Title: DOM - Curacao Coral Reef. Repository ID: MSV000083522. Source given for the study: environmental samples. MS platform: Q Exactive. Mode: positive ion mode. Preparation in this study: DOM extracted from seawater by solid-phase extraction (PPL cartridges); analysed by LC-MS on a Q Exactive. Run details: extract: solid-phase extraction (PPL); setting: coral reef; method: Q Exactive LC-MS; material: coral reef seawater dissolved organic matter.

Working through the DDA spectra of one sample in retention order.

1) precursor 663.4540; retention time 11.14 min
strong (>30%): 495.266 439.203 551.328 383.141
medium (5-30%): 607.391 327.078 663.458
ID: Neutral formula C42H63O4P ([M+H]+); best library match Tris(2,4-di-tert-butylphenyl)phosphate, SMILES CC(C)(C)c1ccc(OP(=O)(Oc2ccc(C(C)(C)C)cc2C(C)(C)C)Oc2ccc(C(C)(C)C)cc2C(C)(C)C)c(C(C)(C)C)c1. Class: Organic phosphoric acids and derivatives.
Peak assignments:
383.141 C22H24O4P+
439.203 C26H32O4P+
495.266 C30H40O4P+ loss of C12H24
551.328 C34H48O4P+ loss of C8H16
607.391 C38H56O4P+ loss of C4H8
663.458 C42H64O4P+ (precursor)

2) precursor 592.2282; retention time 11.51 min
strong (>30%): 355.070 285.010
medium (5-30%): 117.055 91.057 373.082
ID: Not annotated.

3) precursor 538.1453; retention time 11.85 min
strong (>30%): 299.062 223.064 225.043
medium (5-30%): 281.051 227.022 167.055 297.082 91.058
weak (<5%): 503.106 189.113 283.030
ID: Not annotated.

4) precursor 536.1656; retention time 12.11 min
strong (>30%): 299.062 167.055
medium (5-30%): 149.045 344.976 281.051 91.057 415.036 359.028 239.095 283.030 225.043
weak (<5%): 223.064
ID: Not annotated.
